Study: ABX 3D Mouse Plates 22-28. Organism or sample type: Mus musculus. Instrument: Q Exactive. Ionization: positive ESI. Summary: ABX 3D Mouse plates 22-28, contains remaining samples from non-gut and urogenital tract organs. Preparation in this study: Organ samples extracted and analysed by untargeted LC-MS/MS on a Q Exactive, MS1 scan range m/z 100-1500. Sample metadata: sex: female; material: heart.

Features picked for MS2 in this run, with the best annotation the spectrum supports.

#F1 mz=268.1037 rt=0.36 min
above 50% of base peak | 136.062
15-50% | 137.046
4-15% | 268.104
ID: Likely formula C10H13N5O4 ([M+H]+, ion C10H14N5O4+).
Annotated peaks: 268.104 C10H14N5O4+ (precursor); 137.046 C5H5N4O+ (loss of C5H9NO3); 136.062 C5H6N5+ (loss of C5H8O4)
Structure candidates for C10H13N5O4 [M+H]+, most likely first: Adenosine, Nc1ncnc2c1ncn2C1OC(CO)C(O)C1O, p=0.38; 2-(hydroxymethyl)-5-(2-imino-1H-purin-9-yl)oxolane-3,4-diol, N=c1nc2c(c[nH]1)ncn2C1OC(CO)C(O)C1O, p=0.06; 2-(6-aminopurin-9-yl)-5-methoxyoxolane-3,4-diol, COC1OC(n2cnc3c(N)ncnc32)C(O)C1O, p=0.06; 2-(6-aminopurin-9-yl)oxane-3,4,5-triol, Nc1ncnc2c1ncn2C1OCC(O)C(O)C1O, p=0.04; something else, p=0.46

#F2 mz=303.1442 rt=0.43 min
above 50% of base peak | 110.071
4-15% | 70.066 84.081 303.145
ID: Likely formula C15H18N4O3 ([M+H]+, ion C15H19N4O3+).
Annotated peaks: 303.145 C15H19N4O3+ (precursor); 110.071 C5H8N3+ (loss of C10H11NO3); 84.081 C5H10N+; 70.066 C4H8N+
Structure candidates for C15H18N4O3 [M+H]+, most likely first: Histidinyl-Phenylalanine, NC(Cc1cnc[nH]1)C(=O)NC(Cc1ccccc1)C(=O)O, p=0.12; something else, p=0.88

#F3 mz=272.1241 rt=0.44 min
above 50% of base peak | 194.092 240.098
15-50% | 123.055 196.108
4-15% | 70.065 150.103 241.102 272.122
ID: Likely formula C11H17N3O5 ([M+H]+, ion C11H18N3O5+).
Annotated peaks: 272.122 C11H18N3O5+ (precursor); 240.098 C10H14N3O4+ (loss of CH4O); 196.108 C9H14N3O2+ (loss of C2H4O3); 194.092 C9H12N3O2+ (loss of C2H6O3); 150.103 C8H12N3+ (loss of C3H6O5); 123.055 C6H7N2O+ (loss of C5H11NO4); 70.065 C4H8N+
Structure candidates for C11H17N3O5 [M+H]+, most likely first: COC(C)C(NC(Cc1cnc[nH]1)C(=O)O)C(=O)O (in silico), p=0.14; something else, p=0.86

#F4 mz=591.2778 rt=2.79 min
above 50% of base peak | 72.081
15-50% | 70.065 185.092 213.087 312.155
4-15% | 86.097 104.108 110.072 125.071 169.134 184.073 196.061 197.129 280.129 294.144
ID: Likely formula C27H38N6O9 ([M+H]+, ion C27H39N6O9+).
Annotated peaks: 312.155 C14H22N3O5+; 294.144 C14H20N3O4+; 280.129 C13H18N3O4+; 213.087 C9H13N2O4+; 197.129 C10H17N2O2+; 196.061 C9H10NO4+; 185.092 C8H13N2O3+; 184.073 C7H10N3O3+; 169.134 C9H17N2O+; 125.071 C6H9N2O+; 110.072 C5H8N3+; 104.108 C5H14NO+; 86.097 C5H12N+; 72.081 C4H10N+; 70.065 C4H8N+
Structure candidates for C27H38N6O9 [M+H]+, most likely first: CC(C)C(NC(=O)C1CCCN1C(=O)C(N)CC(=O)O)C(=O)NC(CC(N)=O)C(=O)NC(Cc1ccccc1)C(=O)O (in silico), p=0.21; something else, p=0.79

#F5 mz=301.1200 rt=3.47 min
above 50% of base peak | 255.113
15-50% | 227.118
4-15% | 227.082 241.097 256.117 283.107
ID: No annotation.

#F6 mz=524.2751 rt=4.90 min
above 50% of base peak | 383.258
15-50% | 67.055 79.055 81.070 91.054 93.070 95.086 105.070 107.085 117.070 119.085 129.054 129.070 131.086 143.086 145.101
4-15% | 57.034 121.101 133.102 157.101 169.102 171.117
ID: Formula only (level 4): C27H42NO7P, [M+H]+.
Annotated peaks: 383.258 C25H35O3+ (loss of C2H8NO4P); 171.117 C13H15+; 169.102 C13H13+; 157.101 C12H13+; 145.101 C11H13+; 143.086 C11H11+; 133.102 C10H13+; 131.086 C10H11+; 129.070 C10H9+; 129.054 C6H9O3+; 121.101 C9H13+; 119.085 C9H11+; 117.070 C9H9+; 107.085 C8H11+; 105.070 C8H9+; 95.086 C7H11+; 93.070 C7H9+; 91.054 C7H7+; 81.070 C6H9+; 79.055 C6H7+; 67.055 C5H7+; 57.034 C3H5O+

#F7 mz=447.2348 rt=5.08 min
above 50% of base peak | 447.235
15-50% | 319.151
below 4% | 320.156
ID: The ion is C23H36NaO7+.
Annotated peaks: 447.235 C23H36NaO7+ (precursor); 319.151 C16H24NaO5+ (loss of C7H12O2)

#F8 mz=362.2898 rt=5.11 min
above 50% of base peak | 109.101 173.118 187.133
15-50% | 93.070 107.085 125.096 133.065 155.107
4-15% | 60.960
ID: The ion is C19H40NO5+.
Annotated peaks: 187.133 C10H19O3+ (loss of C9H21NO2); 173.118 C9H17O3+ (loss of C10H23NO2); 155.107 C9H15O2+; 133.065 C9H9O+; 125.096 C8H13O+; 109.101 C8H13+; 107.085 C8H11+; 93.070 C7H9+

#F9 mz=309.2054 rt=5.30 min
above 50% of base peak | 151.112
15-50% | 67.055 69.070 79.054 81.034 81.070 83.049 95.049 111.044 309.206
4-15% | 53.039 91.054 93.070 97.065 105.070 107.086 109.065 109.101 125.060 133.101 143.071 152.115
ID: Level 3: related to FA 18:3;O, with +O -H2 (+13.9793 Da). Likely C18H28O4, observed as [M+H]+. The formula is firmer than the structure.
Annotated peaks: 309.206 C18H29O4+ (precursor); 151.112 C10H15O+ (loss of C8H14O3); 133.101 C10H13+ (loss of C8H16O4); 125.060 C7H9O2+ (loss of C11H20O2); 111.044 C6H7O2+ (loss of C12H22O2); 109.101 C8H13+; 109.065 C7H9O+; 107.086 C8H11+; 105.070 C8H9+; 97.065 C6H9O+; 95.049 C6H7O+; 93.070 C7H9+; 91.054 C7H7+; 83.049 C5H7O+; 81.070 C6H9+; 81.034 C5H5O+; 79.054 C6H7+; 69.070 C5H9+; 67.055 C5H7+

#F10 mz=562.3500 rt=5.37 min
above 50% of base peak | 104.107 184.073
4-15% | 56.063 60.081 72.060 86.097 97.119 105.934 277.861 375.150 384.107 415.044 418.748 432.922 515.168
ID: The ion is C26H54NNaO8P+. Class: Glycerophospholipids. This ion alone may not settle the call.
Annotated peaks: 104.107 C5H14NO+; 86.097 C5H12N+; 60.081 C3H10N+

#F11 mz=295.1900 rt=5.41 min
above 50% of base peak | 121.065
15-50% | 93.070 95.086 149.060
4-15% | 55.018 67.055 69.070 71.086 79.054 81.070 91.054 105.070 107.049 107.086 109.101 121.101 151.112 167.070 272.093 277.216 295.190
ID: The ion is C17H27O4+.
Annotated peaks: 295.190 C17H27O4+ (precursor); 167.070 C9H11O3+ (loss of C8H16O); 151.112 C10H15O+ (loss of C7H12O3); 149.060 C9H9O2+ (loss of C8H18O2); 121.101 C9H13+ (loss of C8H14O4); 121.065 C8H9O+ (loss of C9H18O3); 109.101 C8H13+ (loss of C9H14O4); 107.086 C8H11+ (loss of C9H16O4); 107.049 C7H7O+ (loss of C10H20O3); 105.070 C8H9+ (loss of C9H18O4); 95.086 C7H11+; 93.070 C7H9+; 91.054 C7H7+; 81.070 C6H9+; 79.054 C6H7+; 71.086 C5H11+; 69.070 C5H9+; 67.055 C5H7+; 55.018 C3H3O+

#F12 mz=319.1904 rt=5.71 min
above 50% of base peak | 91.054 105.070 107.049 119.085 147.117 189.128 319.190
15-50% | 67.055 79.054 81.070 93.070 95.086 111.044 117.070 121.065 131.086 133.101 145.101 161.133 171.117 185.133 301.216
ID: The ion is C19H27O4+.
Annotated peaks: 319.190 C19H27O4+ (precursor); 189.128 C13H17O+ (loss of C6H10O3); 185.133 C14H17+ (loss of C5H10O4); 171.117 C13H15+ (loss of C6H12O4); 161.133 C12H17+ (loss of C7H10O4); 147.117 C11H15+ (loss of C8H12O4); 145.101 C11H13+ (loss of C8H14O4); 133.101 C10H13+ (loss of C9H14O4); 131.086 C10H11+ (loss of C9H16O4); 121.065 C8H9O+ (loss of C11H18O3); 119.085 C9H11+; 117.070 C9H9+; 111.044 C6H7O2+; 107.049 C7H7O+; 105.070 C8H9+; 95.086 C7H11+; 93.070 C7H9+; 91.054 C7H7+; 81.070 C6H9+; 79.054 C6H7+; 67.055 C5H7+

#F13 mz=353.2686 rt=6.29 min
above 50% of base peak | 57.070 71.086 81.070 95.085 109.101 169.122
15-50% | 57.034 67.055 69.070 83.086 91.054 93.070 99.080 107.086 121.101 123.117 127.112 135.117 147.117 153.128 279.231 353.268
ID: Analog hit: FA 18:1;O2 | [M+H-H2O]+ | delta +56.0262 | +C3H4O. Ion formula C21H37O4+. Treat the relationship as a lead only.
Annotated peaks: 353.268 C21H37O4+ (precursor); 169.122 C10H17O2+ (loss of C11H20O2); 153.128 C10H17O+; 147.117 C11H15+; 135.117 C10H15+; 127.112 C8H15O+; 123.117 C9H15+; 121.101 C9H13+; 109.101 C8H13+; 107.086 C8H11+; 99.080 C6H11O+; 95.085 C7H11+; 93.070 C7H9+; 91.054 C7H7+; 83.086 C6H11+; 81.070 C6H9+; 71.086 C5H11+; 69.070 C5H9+; 67.055 C5H7+; 57.070 C4H9+

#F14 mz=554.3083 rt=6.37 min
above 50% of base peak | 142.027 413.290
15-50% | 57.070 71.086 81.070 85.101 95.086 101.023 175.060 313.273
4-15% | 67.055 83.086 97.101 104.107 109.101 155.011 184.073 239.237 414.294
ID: The ion is C25H49NO10P+.
Annotated peaks: 413.290 C23H41O6+ (loss of C2H8NO4P); 313.273 C19H37O3+; 239.237 C16H31O+; 184.073 C5H15NO4P+; 175.060 C7H11O5+; 155.011 C3H8O5P+; 142.027 C2H9NO4P+; 109.101 C8H13+; 104.107 C5H14NO+; 101.023 C4H5O3+; 97.101 C7H13+; 95.086 C7H11+; 85.101 C6H13+; 83.086 C6H11+; 81.070 C6H9+; 71.086 C5H11+; 67.055 C5H7+; 57.070 C4H9+

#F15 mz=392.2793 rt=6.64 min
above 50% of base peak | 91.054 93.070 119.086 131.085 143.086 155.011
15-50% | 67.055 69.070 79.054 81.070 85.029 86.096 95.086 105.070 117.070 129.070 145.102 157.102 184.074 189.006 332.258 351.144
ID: The ion is C23H38NO4+.
Annotated peaks: 332.258 C21H34NO2+ (loss of C2H4O2); 184.074 C9H12O4+•; 157.102 C12H13+; 145.102 C11H13+; 143.086 C11H11+; 131.085 C10H11+; 129.070 C10H9+; 119.086 C9H11+; 117.070 C9H9+; 105.070 C8H9+; 95.086 C7H11+; 93.070 C7H9+; 91.054 C7H7+; 86.096 C5H12N+; 85.029 C4H5O2+; 81.070 C6H9+; 79.054 C6H7+; 69.070 C5H9+; 67.055 C5H7+

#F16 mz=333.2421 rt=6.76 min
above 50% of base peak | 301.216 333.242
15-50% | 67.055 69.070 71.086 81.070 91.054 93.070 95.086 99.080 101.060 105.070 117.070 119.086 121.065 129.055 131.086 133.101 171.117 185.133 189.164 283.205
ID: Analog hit: PGB1 | CCCCCC(O)C=CC1=C(CCCCCCC(=O)O)C(=O)CC1 | [M+H-H2O]+ | delta +14.0157 | +CH2. Ion formula C21H33O3+. Treat the relationship as a lead only.
Annotated peaks: 333.242 C21H33O3+ (precursor); 301.216 C20H29O2+ (loss of CH4O); 283.205 C20H27O+ (loss of CH6O2); 185.133 C14H17+ (loss of C7H16O3); 171.117 C13H15+ (loss of C8H18O3); 133.101 C10H13+; 131.086 C10H11+; 129.055 C6H9O3+; 119.086 C9H11+; 117.070 C9H9+; 105.070 C8H9+; 101.060 C5H9O2+; 95.086 C7H11+; 93.070 C7H9+; 91.054 C7H7+; 81.070 C6H9+; 71.086 C5H11+; 69.070 C5H9+; 67.055 C5H7+

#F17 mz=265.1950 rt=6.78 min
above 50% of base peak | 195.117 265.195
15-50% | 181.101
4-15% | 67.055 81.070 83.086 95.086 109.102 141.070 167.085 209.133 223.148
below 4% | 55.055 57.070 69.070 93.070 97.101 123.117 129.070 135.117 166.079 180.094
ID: The ion is C20H25+.
Annotated peaks: 265.195 C20H25+ (precursor); 223.148 C17H19+ (loss of C3H6); 209.133 C16H17+ (loss of C4H8); 195.117 C15H15+ (loss of C5H10); 181.101 C14H13+ (loss of C6H12); 167.085 C13H11+ (loss of C7H14); 141.070 C11H9+ (loss of C9H16); 135.117 C10H15+ (loss of C10H10); 129.070 C10H9+ (loss of C10H16); 123.117 C9H15+ (loss of C11H10); 109.102 C8H13+ (loss of C12H12); 97.101 C7H13+ (loss of C13H12); 95.086 C7H11+ (loss of C13H14); 93.070 C7H9+ (loss of C13H16); 83.086 C6H11+ (loss of C14H14); 81.070 C6H9+ (loss of C14H16); 69.070 C5H9+ (loss of C15H16); 67.055 C5H7+ (loss of C15H18); 57.070 C4H9+; 55.055 C4H7+

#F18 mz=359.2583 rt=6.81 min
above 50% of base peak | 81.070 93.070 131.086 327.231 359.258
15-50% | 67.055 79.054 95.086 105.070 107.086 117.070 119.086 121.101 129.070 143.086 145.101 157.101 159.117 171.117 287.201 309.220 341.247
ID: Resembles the [M+H-2H2O]+ spectrum of Butaprost (CCCC1(C(O)CC=CC2C(O)CC(=O)C2CCCCCCC(=O)OC)CCC1, m/z 373.2737); the precursor differs by -CH2. Ion formula C23H35O3+. The link is tentative.
Annotated peaks: 359.258 C23H35O3+ (precursor); 341.247 C23H33O2+ (loss of H2O); 327.231 C22H31O2+ (loss of CH4O); 171.117 C13H15+ (loss of C10H20O3); 159.117 C12H15+; 157.101 C12H13+; 145.101 C11H13+; 143.086 C11H11+; 131.086 C10H11+; 129.070 C10H9+; 121.101 C9H13+; 119.086 C9H11+; 117.070 C9H9+; 107.086 C8H11+; 105.070 C8H9+; 95.086 C7H11+; 93.070 C7H9+; 81.070 C6H9+; 79.054 C6H7+; 67.055 C5H7+

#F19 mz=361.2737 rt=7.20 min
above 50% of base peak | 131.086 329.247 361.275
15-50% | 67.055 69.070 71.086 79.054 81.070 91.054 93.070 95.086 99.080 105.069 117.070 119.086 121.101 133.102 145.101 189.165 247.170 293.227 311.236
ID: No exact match. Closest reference: Butaprost, CCCC1(C(O)CC=CC2C(O)CC(=O)C2CCCCCCC(=O)OC)CCC1 ([M+H-2H2O]+ 373.2737), shifted by -12.0000 (-C). That gives C23H37O3+. Treat the relationship as a lead only.
Annotated peaks: 361.275 C23H37O3+ (precursor); 329.247 C22H33O2+ (loss of CH4O); 311.236 C22H31O+ (loss of CH6O2); 145.101 C11H13+; 133.102 C10H13+; 131.086 C10H11+; 121.101 C9H13+; 119.086 C9H11+; 117.070 C9H9+; 105.069 C8H9+; 95.086 C7H11+; 93.070 C7H9+; 91.054 C7H7+; 81.070 C6H9+; 79.054 C6H7+; 69.070 C5H9+; 67.055 C5H7+

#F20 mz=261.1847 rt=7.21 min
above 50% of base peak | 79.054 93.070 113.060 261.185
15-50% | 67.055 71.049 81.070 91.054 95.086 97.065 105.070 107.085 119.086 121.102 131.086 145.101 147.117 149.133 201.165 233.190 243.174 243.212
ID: The ion is C17H25O2+.
Annotated peaks: 261.185 C17H25O2+ (precursor); 243.174 C17H23O+ (loss of H2O); 233.190 C16H25O+ (loss of CO); 201.165 C15H21+ (loss of C2H4O2); 149.133 C11H17+ (loss of C6H8O2); 147.117 C11H15+ (loss of C6H10O2); 145.101 C11H13+ (loss of C6H12O2); 131.086 C10H11+ (loss of C7H14O2); 121.102 C9H13+ (loss of C8H12O2); 119.086 C9H11+ (loss of C8H14O2); 113.060 C6H9O2+ (loss of C11H16); 107.085 C8H11+ (loss of C9H14O2); 105.070 C8H9+ (loss of C9H16O2); 97.065 C6H9O+ (loss of C11H16O); 95.086 C7H11+ (loss of C10H14O2); 93.070 C7H9+ (loss of C10H16O2); 91.054 C7H7+ (loss of C10H18O2); 81.070 C6H9+ (loss of C11H16O2); 79.054 C6H7+ (loss of C11H18O2); 71.049 C4H7O+ (loss of C13H18O); 67.055 C5H7+ (loss of C12H18O2)

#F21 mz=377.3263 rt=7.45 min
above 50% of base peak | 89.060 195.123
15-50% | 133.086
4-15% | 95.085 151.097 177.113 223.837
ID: Likely formula C21H44O5 ([M+H]+, ion C21H45O5+).
Annotated peaks: 195.123 C8H19O5+ (loss of C13H26); 151.097 C6H15O4+; 95.085 C7H11+
Structure candidates for C21H44O5 [M+H]+, most likely first: 2-[2-[2-(2-tridecoxyethoxy)ethoxy]ethoxy]ethanol, CCCCCCCCCCCCCOCCOCCOCCOCCO, p=0.46; 2-[2-[2-[2-(11-methyldodecoxy)ethoxy]ethoxy]ethoxy]ethanol, CC(C)CCCCCCCCCCOCCOCCOCCOCCO, p=0.03; something else, p=0.51

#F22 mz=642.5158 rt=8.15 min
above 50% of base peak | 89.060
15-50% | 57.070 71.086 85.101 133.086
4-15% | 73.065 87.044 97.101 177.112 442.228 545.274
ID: Likely formula C33H68O10 ([M+NH4]+, ion C33H72NO10+).
Annotated peaks: 177.112 C8H17O4+; 133.086 C6H13O3+; 97.101 C7H13+; 89.060 C4H9O2+; 87.044 C4H7O2+; 85.101 C6H13+; 73.065 C4H9O+; 71.086 C5H11+; 57.070 C4H9+
Structure candidates for C33H68O10 [M+NH4]+, most likely first: CCCCCCCCCCCCCCCOCCOCCOCCOCCOCCOCCOCCOCCOCCO, p=0.30; something else, p=0.70

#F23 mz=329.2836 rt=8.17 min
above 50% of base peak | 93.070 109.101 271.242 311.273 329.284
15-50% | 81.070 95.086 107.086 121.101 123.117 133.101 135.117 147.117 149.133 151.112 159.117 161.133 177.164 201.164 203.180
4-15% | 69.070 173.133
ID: The ion is C23H37O+.
Annotated peaks: 329.284 C23H37O+ (precursor); 311.273 C23H35+ (loss of H2O); 271.242 C20H31+ (loss of C3H6O); 203.180 C15H23+ (loss of C8H14O); 201.164 C15H21+ (loss of C8H16O); 177.164 C13H21+ (loss of C10H16O); 173.133 C13H17+ (loss of C10H20O); 161.133 C12H17+ (loss of C11H20O); 159.117 C12H15+ (loss of C11H22O); 151.112 C10H15O+ (loss of C13H22); 149.133 C11H17+ (loss of C12H20O); 147.117 C11H15+ (loss of C12H22O); 135.117 C10H15+ (loss of C13H22O); 133.101 C10H13+ (loss of C13H24O); 123.117 C9H15+; 121.101 C9H13+; 109.101 C8H13+; 107.086 C8H11+; 95.086 C7H11+; 93.070 C7H9+; 81.070 C6H9+; 69.070 C5H9+

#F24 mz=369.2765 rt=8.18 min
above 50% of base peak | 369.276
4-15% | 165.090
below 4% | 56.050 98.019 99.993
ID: The ion is C23H38NaO2+. This ion alone may not settle the call.
Annotated peaks: 369.276 C23H38NaO2+ (precursor); 165.090 C8H14NaO2+

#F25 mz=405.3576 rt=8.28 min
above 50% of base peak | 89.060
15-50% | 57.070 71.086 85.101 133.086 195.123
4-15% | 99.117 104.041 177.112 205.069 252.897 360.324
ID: Likely formula C23H48O5 ([M+H]+, ion C23H49O5+).
Annotated peaks: 195.123 C8H19O5+; 99.117 C7H15+; 85.101 C6H13+; 71.086 C5H11+; 57.070 C4H9+
Structure candidates for C23H48O5 [M+H]+, most likely first: 2-[2-[2-(2-pentadecoxyethoxy)ethoxy]ethoxy]ethanol, CCCCCCCCCCCCCCCOCCOCCOCCOCCO, p=0.30; CC(C)CCCC(C)CCCC(C)CCOCCOCCOCCOCCO, p=0.04; something else, p=0.66

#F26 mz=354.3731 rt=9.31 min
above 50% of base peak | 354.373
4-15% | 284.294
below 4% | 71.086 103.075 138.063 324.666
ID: The ion is C23H48NO+.
Annotated peaks: 354.373 C23H48NO+ (precursor); 284.294 C18H38NO+ (loss of C5H10); 71.086 C5H11+
Structure candidates for C23H47NO [M+H]+, most likely first: N-pentan-3-yloctadecanamide, CCCCCCCCCCCCCCCCCC(=O)NC(CC)CC, p=0.15; N-(3-methylbutyl)octadecanamide, CCCCCCCCCCCCCCCCCC(=O)NCCC(C)C, p=0.06; N-(3-methylbutan-2-yl)octadecanamide, CCCCCCCCCCCCCCCCCC(=O)NC(C)C(C)C, p=0.04; 16-methyl-N-pentan-3-ylheptadecanamide, CCC(CC)NC(=O)CCCCCCCCCCCCCCC(C)C, p=0.04; something else, p=0.71
